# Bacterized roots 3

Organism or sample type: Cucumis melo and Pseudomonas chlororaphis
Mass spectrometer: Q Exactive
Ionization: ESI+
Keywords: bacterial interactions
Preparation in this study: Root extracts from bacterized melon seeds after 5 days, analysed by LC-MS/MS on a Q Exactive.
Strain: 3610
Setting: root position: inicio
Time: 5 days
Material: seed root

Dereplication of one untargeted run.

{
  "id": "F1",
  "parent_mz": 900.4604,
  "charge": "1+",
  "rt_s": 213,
  "peak_list": {"85.0287": [8, "C4H5O2+"],"95.0492": [22, "C6H7O+"],"97.0283": [5, "C5H5O2+"],"97.0649": [15, "C6H9O+"],"121.1010": 6,"137.0963": [6, "C9H13O+"],"145.0494": [9, "C6H9O4+"],"161.0959": [9, "C11H13O+"],"163.0604": [22, "C6H11O5+"],"189.1282": [17, "C13H17O+"],"265.1964": 6,"325.2174": [6, "C22H29O2+"],"445.2729": [6, "C30H37O3+"],"463.2854": [32, "C30H39O4+"],"481.2961": [100, "C30H41O5+"],"499.3011": 27,"626.1963": 5,"864.8688": 5}
}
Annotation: Ion C44H70NO18+, likely [M+NH4]+ of C44H66O18; structure open. Class: Steroids and steroid derivatives.
Candidates for C44H66O18 [M+NH4]+, with the chance of each: CC(=O)OC(C)(C)C=CC(=O)C(C)(O)C1C(O)CC2(C)C3CC=C4C(CC(OC5OC(CO)C(O)C(O)C5OC5OC(CO)C(O)C(O)C5O)C(=O)C4(C)C)C3(C)C(=O)CC12C (in silico) 6%; CC(=O)OC(C)(C)C=CC(=O)C(C)(O)C1C(O)CC2(C)C3CC=C4C(CC(OC5OC(CO)C(OC6OC(CO)C(O)C(O)C6O)C(O)C5O)C(=O)C4(C)C)C3(C)C(=O)CC12C (in silico) 4%; not listed 90%

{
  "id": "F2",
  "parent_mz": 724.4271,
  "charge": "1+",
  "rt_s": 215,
  "peak_list": {"95.0492": [24, "C6H7O+"],"97.0649": [18, "C6H9O+"],"111.0804": [33, "C7H11O+"],"137.0964": [25, "C9H13O+"],"139.0753": [22, "C8H11O2+"],"161.0963": [21, "C11H13O+"],"165.0915": [16, "C10H13O2+"],"173.1320": [31, "C13H17+"],"179.1433": [18, "C12H19O+"],"269.1898": [16, "C19H25O+"],"311.2361": [18, "C22H31O+"],"313.2157": [19, "C21H29O2+"],"329.2467": [16, "C22H33O2+"],"333.2067": [37, "C20H29O4+"],"431.2952": 21,"449.3068": 50,"467.3151": [100, "C30H43O4+"],"485.3246": [42, "C30H45O5+"]}
}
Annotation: Ion C38H62NO12+, likely [M+NH4]+ of C38H58O12; structure open. Class: Steroids and steroid derivatives.
Candidates for C38H58O12 [M+NH4]+, with the chance of each: CC(=O)OC(C)(C)C=CC(=O)C(C)(O)C1CCC2(C)C3CC=C4C(CC(OC5OC(CO)C(O)C(O)C5O)C(O)C4(C)C)C3(C)C(=O)CC12C 7%; CC(=O)OC(C)(C)C=CC(=O)C(C)(O)C1C(O)CC2(C)C3CC=C4C(CC(OC5OC(CO)C(O)C(O)C5O)C(=O)C4(C)C)C3(C)CCC12C (in silico) 4%; CC(=O)OC(C)(C)C=CC(=O)C(C)(O)C1C(O)CC2(C)C3CC=C4C(CCC(OC5OC(CO)C(O)C(O)C5O)C4(C)C)C3(C)C(=O)CC12C (in silico) 3%; not listed 86%

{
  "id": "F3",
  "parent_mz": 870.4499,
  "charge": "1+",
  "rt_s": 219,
  "peak_list": {"95.0493": [17, "C6H7O+"],"97.0650": [7, "C6H9O+"],"111.0807": [4, "C7H11O+"],"123.0804": [5, "C8H11O+"],"133.1017": 5,"145.1011": [5, "C11H13+"],"147.1171": [5, "C11H15+"],"159.1172": [5, "C12H15+"],"161.0961": [6, "C11H13O+"],"175.1116": [15, "C12H15O+"],"187.1110": [5, "C13H15O+"],"189.1269": [6, "C13H17O+"],"325.2144": 6,"421.2732": [7, "C28H37O3+"],"445.2728": [5, "C30H37O3+"],"463.2854": [35, "C30H39O4+"],"481.2954": [100, "C30H41O5+"],"499.3034": 21}
}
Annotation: Ion C43H68NO17+, likely [M+NH4]+ of C43H64O17; structure open. Class: Steroids and steroid derivatives.

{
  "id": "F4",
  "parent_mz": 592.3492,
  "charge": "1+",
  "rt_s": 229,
  "peak_list": {"95.0493": [25, "C6H7O+"],"97.0649": [18, "C6H9O+"],"107.0855": [9, "C8H11+"],"111.0805": [22, "C7H11O+"],"123.0807": [9, "C8H11O+"],"139.0755": [8, "C8H11O2+"],"161.0965": [15, "C11H13O+"],"165.0912": [11, "C10H13O2+"],"183.1176": [8, "C14H15+"],"189.1273": [15, "C13H17O+"],"231.1018": [7, "C14H15O3+"],"241.1586": [8, "C17H21O+"],"265.1947": [8, "C20H25+"],"421.2747": 8,"445.2763": 9,"463.2846": [41, "C30H39O4+ loss of C2H11NO5"],"481.2949": [100, "C30H41O5+ loss of C2H9NO4"],"499.3062": [20, "C30H43O6+ loss of C2H7NO3"]}
}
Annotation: Ion C32H50NO9+, likely [M+NH4]+ of C32H46O9; structure open. Class: Steroids and steroid derivatives.
Candidates for C32H46O9 [M+NH4]+, with the chance of each: Cucurbitacin A, CC(=O)OC(C)(C)C=CC(=O)C(C)(O)C1C(O)CC2(C)C3CC=C4C(CC(O)C(=O)C4(C)C)C3(CO)C(=O)CC12C 6%; CC(C)(C=CC(=O)C(C)(O)C1C(O)CC2(C)C3CC=C4C(CC(O)C(=O)C4(C)C)C3(C)C(=O)CC12C)OC(=O)CO (in silico) 4%; not listed 90%

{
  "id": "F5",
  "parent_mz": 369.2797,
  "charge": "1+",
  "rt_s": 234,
  "peak_list": {"83.0495": [8, "C5H7O+"],"105.0701": [8, "C8H9+"],"107.0857": [15, "C8H11+"],"119.0857": [14, "C9H11+"],"133.1013": 41,"135.1163": [6, "C10H15+"],"147.1169": [6, "C11H15+"],"159.1166": [7, "C12H15+"],"161.1328": [14, "C12H17+"],"173.1322": [7, "C13H17+ loss of C12H20O2"],"175.1116": [15, "C12H15O+ loss of C13H22O"],"175.1481": [8, "C13H19+ loss of C12H18O2"],"179.1433": [33, "C12H19O+ loss of C13H18O"],"189.1641": [7, "C14H21+ loss of C11H16O2"],"199.1487": [6, "C15H19+ loss of C10H18O2"],"217.1592": [100, "C15H21O+ loss of C10H16O"],"351.2677": [16, "C25H35O+ loss of H2O"],"369.2799": [14, "C25H37O2+ precursor"]}
}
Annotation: Precursor ion composition C25H37O2+; no structure assigned.

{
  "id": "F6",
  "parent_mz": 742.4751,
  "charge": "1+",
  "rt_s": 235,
  "peak_list": {"95.0857": [20, "C7H11+"],"109.1012": [23, "C8H13+"],"119.0855": [14, "C9H11+"],"127.1119": [22, "C8H15O+"],"135.1171": [13, "C10H15+"],"147.1168": [16, "C11H15+"],"159.1171": [15, "C12H15+"],"161.1327": [15, "C12H17+"],"173.1328": [17, "C13H17+"],"175.1482": [17, "C13H19+"],"187.1481": [27, "C14H19+"],"189.1639": [30, "C14H21+"],"191.1802": [17, "C14H23+"],"201.1638": [18, "C15H21+"],"203.1794": [23, "C15H23+"],"405.3506": [13, "C30H45+"],"423.3623": [100, "C30H47O+"],"441.3719": [38, "C30H49O2+"]}
}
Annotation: Ion C39H68NO12+, likely [M+NH4]+ of C39H64O12; structure open.

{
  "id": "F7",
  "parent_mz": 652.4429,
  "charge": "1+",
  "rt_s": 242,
  "peak_list": {"83.0858": [8, "C6H11+"],"85.0650": [29, "C5H9O+"],"107.0856": [8, "C8H11+"],"109.1013": [19, "C8H13+"],"121.1011": 5,"125.0967": [5, "C8H13O+"],"159.1174": [4, "C12H15+"],"161.1329": [13, "C12H17+"],"173.1328": [22, "C13H17+"],"175.1479": [15, "C13H19+"],"179.1431": [22, "C12H19O+"],"181.1219": [4, "C11H17O2+"],"189.1637": [13, "C14H21+"],"221.1542": [34, "C14H21O2+"],"337.2517": [29, "C24H33O+"],"355.2627": [72, "C24H35O2+"],"373.2744": [100, "C24H37O3+"],"437.3416": 7}
}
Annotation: Ion C36H62NO9+, likely [M+NH4]+ of C36H58O9; structure open.
Candidates for C36H58O9 [M+NH4]+, with the chance of each: C=C(C)C=CCC(C)(O)C1CCC2(C)C1C(OC1OC(CO)C(O)C(O)C1O)CC1C(C)(CCC(=O)O)C(C(=C)C)CCC12C 11%; not listed 89%

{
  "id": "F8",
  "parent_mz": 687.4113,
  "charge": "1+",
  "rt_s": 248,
  "peak_list": {"83.0494": [31, "C5H7O+"],"95.0856": [41, "C7H11+"],"107.0856": [33, "C8H11+"],"109.1013": [63, "C8H13+"],"119.0853": [26, "C9H11+"],"147.1168": [21, "C11H15+"],"161.1326": [28, "C12H17+"],"163.1482": [28, "C12H19+"],"173.1326": [28, "C13H17+"],"175.1483": [37, "C13H19+"],"185.1324": [19, "C14H17+"],"187.1482": [31, "C14H19+"],"189.1639": [23, "C14H21+"],"201.1641": [24, "C15H21+"],"203.1796": [22, "C15H23+"],"323.2725": [21, "C24H35+"],"403.3363": [59, "C30H43+"],"421.3470": [100, "C30H45O+"]}
}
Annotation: Composition C39H59O10+; not identified further.

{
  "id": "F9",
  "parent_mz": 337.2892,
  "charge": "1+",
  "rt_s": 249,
  "peak_list": {"81.0700": [8, "C6H9+"],"95.0855": [15, "C7H11+"],"107.0856": [11, "C8H11+"],"109.1013": [14, "C8H13+"],"119.0857": [13, "C9H11+"],"121.1009": 10,"133.1009": 8,"147.1171": [15, "C11H15+ loss of C14H22"],"149.1325": [8, "C11H17+ loss of C14H20"],"159.1170": [10, "C12H15+ loss of C13H22"],"171.1170": [9, "C13H15+ loss of C12H22"],"173.1328": [10, "C13H17+ loss of C12H20"],"185.1326": [20, "C14H17+ loss of C11H20"],"187.1484": [16, "C14H19+ loss of C11H18"],"189.1638": [20, "C14H21+ loss of C11H16"],"199.1480": [10, "C15H19+ loss of C10H18"],"201.1642": [11, "C15H21+ loss of C10H16"],"337.2891": [100, "C25H37+ precursor"]}
}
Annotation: Ion formula probably C25H37+.

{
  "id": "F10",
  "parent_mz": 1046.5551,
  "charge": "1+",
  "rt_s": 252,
  "peak_list": {"85.0285": [52, "C4H5O2+"],"87.0077": [24, "C3H3O3+"],"95.0858": [12, "C7H11+"],"97.0285": [23, "C5H5O2+"],"105.0183": [83, "C3H5O4+"],"105.0699": [13, "C8H9+"],"109.0284": [23, "C6H5O2+"],"109.1013": [22, "C8H13+"],"127.0390": [86, "C6H7O3+"],"145.0493": [24, "C6H9O4+"],"161.1326": [13, "C12H17+"],"175.1478": [20, "C13H19+"],"189.1637": [39, "C14H21+"],"231.0501": [44, "C9H11O7+"],"249.0599": [20, "C9H13O8+"],"287.2372": [11, "C20H31O+"],"421.3464": [58, "C30H45O+"],"439.3575": [100, "C30H47O2+"]}
}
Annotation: Ion C51H84NO21+, likely [M+NH4]+ of C51H80O21; structure open.

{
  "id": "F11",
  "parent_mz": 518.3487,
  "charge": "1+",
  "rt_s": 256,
  "peak_list": {"105.0700": [34, "C8H9+"],"107.0854": [32, "C8H11+"],"119.0858": [23, "C9H11+"],"121.1011": 29,"135.0806": [28, "C9H11O+"],"145.1014": [48, "C11H13+"],"147.1169": [100, "C11H15+"],"149.0962": [34, "C10H13O+"],"159.1168": [29, "C12H15+"],"161.1331": [24, "C12H17+"],"171.1171": [38, "C13H15+"],"175.1120": [28, "C12H15O+"],"187.1125": [31, "C13H15O+"],"189.1275": [99, "C13H17O+"],"405.2793": [33, "C28H37O2+ loss of C2H11NO4"],"447.2896": [39, "C30H39O3+ loss of H9NO3"],"465.2992": [66, "C30H41O4+ loss of 2 H2O + NH3"],"483.3129": 40}
}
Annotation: Composition C30H48NO6+; not identified further.

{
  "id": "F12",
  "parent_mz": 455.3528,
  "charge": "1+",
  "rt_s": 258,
  "peak_list": {"81.0700": [24, "C6H9+"],"93.0700": [24, "C7H9+"],"95.0856": [39, "C7H11+"],"107.0855": [57, "C8H11+"],"109.1012": [100, "C8H13+"],"121.1009": 28,"135.1170": [26, "C10H15+"],"149.1327": [73, "C11H17+"],"159.1166": [37, "C12H15+"],"161.1326": [52, "C12H17+"],"173.1331": [26, "C13H17+"],"177.1270": [48, "C12H17O+"],"179.1432": [62, "C12H19O+"],"285.2210": [32, "C20H29O+ loss of C10H18O2"],"303.2316": [70, "C20H31O2+ loss of C10H16O"],"419.3298": [31, "C30H43O+ loss of 2 H2O"],"437.3413": [29, "C30H45O2+ loss of H2O"],"455.3527": [39, "C30H47O3+ precursor"]}
}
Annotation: Composition C30H47O3+; not identified further.
